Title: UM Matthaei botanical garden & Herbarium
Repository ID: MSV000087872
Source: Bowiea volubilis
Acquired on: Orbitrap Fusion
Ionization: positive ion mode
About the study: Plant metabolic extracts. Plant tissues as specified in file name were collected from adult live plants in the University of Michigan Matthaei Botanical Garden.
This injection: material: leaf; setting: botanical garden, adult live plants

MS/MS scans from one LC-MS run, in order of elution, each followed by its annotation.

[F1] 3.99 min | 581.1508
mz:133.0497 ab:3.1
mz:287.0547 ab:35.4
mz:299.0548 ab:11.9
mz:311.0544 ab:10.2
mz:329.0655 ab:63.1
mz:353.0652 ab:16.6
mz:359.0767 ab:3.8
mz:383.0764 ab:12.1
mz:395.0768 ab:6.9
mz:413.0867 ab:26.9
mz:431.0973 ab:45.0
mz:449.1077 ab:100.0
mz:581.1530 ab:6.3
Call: Composition C26H29O15+; not identified further. Likely class: Flavonoids. (p = 1.00).
Peaks: 581.1530 = precursor; 449.1077 = C21H21O11+; 431.0973 = C21H19O10+; 413.0867 = C21H17O9+; 383.0764 = C20H15O8+; 353.0652 = C19H13O7+; 329.0655 = C17H13O7+; 311.0544 = C17H11O6+; 299.0548 = C16H11O6+; 287.0547 = C15H11O6+

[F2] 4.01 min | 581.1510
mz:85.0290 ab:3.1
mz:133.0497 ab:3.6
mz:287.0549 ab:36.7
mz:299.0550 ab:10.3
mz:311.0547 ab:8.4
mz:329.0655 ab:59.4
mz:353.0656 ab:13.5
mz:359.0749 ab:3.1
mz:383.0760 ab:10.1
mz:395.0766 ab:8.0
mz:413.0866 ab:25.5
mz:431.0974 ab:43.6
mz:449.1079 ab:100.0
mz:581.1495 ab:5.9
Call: Composition C26H29O15+; not identified further. Likely class: Flavonoids. (p = 1.00).
Peaks: 581.1495 = precursor; 449.1079 = C21H21O11+; 431.0974 = C21H19O10+; 413.0866 = C21H17O9+; 383.0760 = C20H15O8+; 353.0656 = C19H13O7+; 329.0655 = C17H13O7+; 311.0547 = C17H11O6+; 299.0550 = C16H11O6+; 287.0549 = C15H11O6+

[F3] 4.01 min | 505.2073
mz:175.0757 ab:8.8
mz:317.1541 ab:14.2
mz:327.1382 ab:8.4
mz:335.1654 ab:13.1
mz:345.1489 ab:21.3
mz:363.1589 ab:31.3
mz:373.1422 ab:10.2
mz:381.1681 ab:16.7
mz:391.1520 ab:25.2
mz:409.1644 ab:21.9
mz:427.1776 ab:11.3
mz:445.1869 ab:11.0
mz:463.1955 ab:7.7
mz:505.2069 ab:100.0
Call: C26H33O10+; most likely C26H32O10 as [M+H]+. No structure assigned. Likely class: Steroids and steroid derivatives. (p = 0.96).
Peaks: 505.2069 = precursor; 463.1955 = C24H31O9+ (C2H2O lost); 445.1869 = C24H29O8+ (C2H4O2 lost); 427.1776 = C24H27O7+ (C2H6O3 lost); 409.1644 = C24H25O6+ (C2H8O4 lost); 381.1681 = C23H25O5+; 373.1422 = C24H21O4+; 363.1589 = C23H23O4+; 345.1489 = C23H21O3+; 335.1654 = C22H23O3+; 327.1382 = C23H19O2+; 175.0757 = C11H11O2+

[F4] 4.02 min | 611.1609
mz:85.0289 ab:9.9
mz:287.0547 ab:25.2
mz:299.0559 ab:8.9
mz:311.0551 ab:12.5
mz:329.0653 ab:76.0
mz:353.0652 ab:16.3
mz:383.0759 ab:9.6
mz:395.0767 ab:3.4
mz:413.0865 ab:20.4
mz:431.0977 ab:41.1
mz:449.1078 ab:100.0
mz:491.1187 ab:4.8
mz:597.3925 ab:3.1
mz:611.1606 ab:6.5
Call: Level 2: C27H30O16 | [M+H]+ | OCC1OC(c2c(O)cc(O)c3c(=O)cc(-c4ccc(O)c(O)c4)oc23)C(OC2OC(CO)C(O)C(O)C2O)C(O)C1O No standard was run, so an isomer is possible.
Peaks: 611.1606 = precursor; 491.1187 = C23H23O12+; 449.1078 = C21H21O11+; 431.0977 = C21H19O10+; 413.0865 = C21H17O9+; 383.0759 = C20H15O8+; 353.0652 = C19H13O7+; 329.0653 = C17H13O7+; 311.0551 = C17H11O6+; 299.0559 = C16H11O6+; 287.0547 = C15H11O6+; 85.0289 = C4H5O2+

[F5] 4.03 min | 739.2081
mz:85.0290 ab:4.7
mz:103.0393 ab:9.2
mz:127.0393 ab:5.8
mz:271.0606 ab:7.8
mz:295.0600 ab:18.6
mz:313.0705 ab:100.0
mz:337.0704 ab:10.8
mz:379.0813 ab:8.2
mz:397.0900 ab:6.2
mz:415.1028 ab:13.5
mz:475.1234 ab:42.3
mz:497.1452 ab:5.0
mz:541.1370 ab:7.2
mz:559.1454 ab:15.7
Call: C33H39O19+; most likely C33H38O19 as [M+H]+. No structure assigned. Likely class: Flavonoids. (p = 0.98).
Peaks: 559.1454 = C27H27O13+; 541.1370 = C27H25O12+; 497.1452 = C26H25O10+; 475.1234 = C23H23O11+; 415.1028 = C21H19O9+; 379.0813 = C21H15O7+; 337.0704 = C19H13O6+; 313.0705 = C17H13O6+; 295.0600 = C17H11O5+; 271.0606 = C15H11O5+; 127.0393 = C6H7O3+; 103.0393 = C4H7O3+; 85.0290 = C4H5O2+

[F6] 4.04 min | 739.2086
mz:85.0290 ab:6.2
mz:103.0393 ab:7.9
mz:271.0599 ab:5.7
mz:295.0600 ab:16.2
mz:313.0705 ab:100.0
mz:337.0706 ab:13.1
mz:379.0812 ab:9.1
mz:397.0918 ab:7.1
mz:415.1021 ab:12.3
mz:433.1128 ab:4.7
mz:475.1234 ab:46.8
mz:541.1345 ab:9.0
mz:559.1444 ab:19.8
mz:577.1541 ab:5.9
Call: C33H39O19+; most likely C33H38O19 as [M+H]+. No structure assigned. Likely class: Flavonoids. (p = 0.98).
Peaks: 577.1541 = C27H29O14+; 559.1444 = C27H27O13+; 541.1345 = C27H25O12+; 475.1234 = C23H23O11+; 433.1128 = C21H21O10+; 415.1021 = C21H19O9+; 397.0918 = C21H17O8+; 379.0812 = C21H15O7+; 337.0706 = C19H13O6+; 313.0705 = C17H13O6+; 295.0600 = C17H11O5+; 271.0599 = C15H11O5+; 103.0393 = C4H7O3+; 85.0290 = C4H5O2+

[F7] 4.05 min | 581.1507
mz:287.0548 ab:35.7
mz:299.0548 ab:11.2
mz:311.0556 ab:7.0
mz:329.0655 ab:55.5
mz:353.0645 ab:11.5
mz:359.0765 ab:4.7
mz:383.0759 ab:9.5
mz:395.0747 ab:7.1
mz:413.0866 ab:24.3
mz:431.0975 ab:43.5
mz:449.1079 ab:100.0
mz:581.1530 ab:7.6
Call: Composition C26H29O15+; not identified further. Likely class: Flavonoids. (p = 1.00).
Peaks: 581.1530 = precursor; 449.1079 = C21H21O11+; 431.0975 = C21H19O10+; 413.0866 = C21H17O9+; 383.0759 = C20H15O8+; 359.0765 = C18H15O8+; 353.0645 = C19H13O7+; 329.0655 = C17H13O7+; 311.0556 = C17H11O6+; 299.0548 = C16H11O6+; 287.0548 = C15H11O6+

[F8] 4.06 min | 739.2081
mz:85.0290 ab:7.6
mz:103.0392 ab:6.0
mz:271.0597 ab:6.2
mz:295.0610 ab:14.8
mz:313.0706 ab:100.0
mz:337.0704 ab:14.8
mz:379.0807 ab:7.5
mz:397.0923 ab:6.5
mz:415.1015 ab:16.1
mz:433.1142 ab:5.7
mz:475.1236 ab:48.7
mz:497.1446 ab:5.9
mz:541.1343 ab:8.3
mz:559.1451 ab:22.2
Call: C33H39O19+; most likely C33H38O19 as [M+H]+. No structure assigned. Likely class: Flavonoids. (p = 0.98).
Peaks: 559.1451 = C27H27O13+; 541.1343 = C27H25O12+; 497.1446 = C26H25O10+; 475.1236 = C23H23O11+; 433.1142 = C21H21O10+; 415.1015 = C21H19O9+; 397.0923 = C21H17O8+; 379.0807 = C21H15O7+; 337.0704 = C19H13O6+; 313.0706 = C17H13O6+; 295.0610 = C17H11O5+; 271.0597 = C15H11O5+; 103.0392 = C4H7O3+; 85.0290 = C4H5O2+

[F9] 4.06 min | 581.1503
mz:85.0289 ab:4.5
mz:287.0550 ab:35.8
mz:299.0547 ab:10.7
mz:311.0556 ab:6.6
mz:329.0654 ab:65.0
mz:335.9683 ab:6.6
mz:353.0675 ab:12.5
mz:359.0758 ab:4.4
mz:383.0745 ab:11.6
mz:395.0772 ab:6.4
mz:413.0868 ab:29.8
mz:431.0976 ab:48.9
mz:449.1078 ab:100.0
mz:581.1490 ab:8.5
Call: Composition C26H29O15+; not identified further. Likely class: Flavonoids. (p = 1.00).
Peaks: 581.1490 = precursor; 449.1078 = C21H21O11+; 431.0976 = C21H19O10+; 413.0868 = C21H17O9+; 383.0745 = C20H15O8+; 359.0758 = C18H15O8+; 353.0675 = C19H13O7+; 329.0654 = C17H13O7+; 311.0556 = C17H11O6+; 299.0547 = C16H11O6+; 287.0550 = C15H11O6+; 85.0289 = C4H5O2+

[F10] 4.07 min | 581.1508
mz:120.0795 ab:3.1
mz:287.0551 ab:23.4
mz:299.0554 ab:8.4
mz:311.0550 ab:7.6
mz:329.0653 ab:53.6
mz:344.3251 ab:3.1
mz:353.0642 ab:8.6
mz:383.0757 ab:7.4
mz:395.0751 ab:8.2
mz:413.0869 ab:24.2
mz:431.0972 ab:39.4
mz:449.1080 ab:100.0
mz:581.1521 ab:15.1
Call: Composition C26H29O15+; not identified further. (p = 1.00).
Peaks: 581.1521 = precursor; 449.1080 = C21H21O11+; 431.0972 = C21H19O10+; 413.0869 = C21H17O9+; 383.0757 = C20H15O8+; 353.0642 = C19H13O7+; 329.0653 = C17H13O7+; 311.0550 = C17H11O6+; 299.0554 = C16H11O6+; 287.0551 = C15H11O6+

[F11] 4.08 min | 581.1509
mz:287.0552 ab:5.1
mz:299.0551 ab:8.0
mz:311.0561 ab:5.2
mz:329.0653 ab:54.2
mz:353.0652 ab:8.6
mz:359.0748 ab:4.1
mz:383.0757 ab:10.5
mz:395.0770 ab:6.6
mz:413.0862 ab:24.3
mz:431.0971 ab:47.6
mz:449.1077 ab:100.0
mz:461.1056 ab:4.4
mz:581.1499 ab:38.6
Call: Composition C26H29O15+; not identified further. (p = 1.00).
Peaks: 581.1499 = precursor; 449.1077 = C21H21O11+; 431.0971 = C21H19O10+; 413.0862 = C21H17O9+; 383.0757 = C20H15O8+; 359.0748 = C18H15O8+; 353.0652 = C19H13O7+; 329.0653 = C17H13O7+; 311.0561 = C17H11O6+; 299.0551 = C16H11O6+; 287.0552 = C15H11O6+

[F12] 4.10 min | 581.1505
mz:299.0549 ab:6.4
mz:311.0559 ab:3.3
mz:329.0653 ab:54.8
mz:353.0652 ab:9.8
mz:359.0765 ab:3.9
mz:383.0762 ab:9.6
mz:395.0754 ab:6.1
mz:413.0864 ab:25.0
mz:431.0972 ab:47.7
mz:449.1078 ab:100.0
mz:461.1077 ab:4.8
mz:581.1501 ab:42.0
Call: Composition C26H29O15+; not identified further. (p = 1.00).
Peaks: 581.1501 = precursor; 461.1077 = C22H21O11+; 449.1078 = C21H21O11+; 431.0972 = C21H19O10+; 413.0864 = C21H17O9+; 383.0762 = C20H15O8+; 353.0652 = C19H13O7+; 329.0653 = C17H13O7+; 299.0549 = C16H11O6+
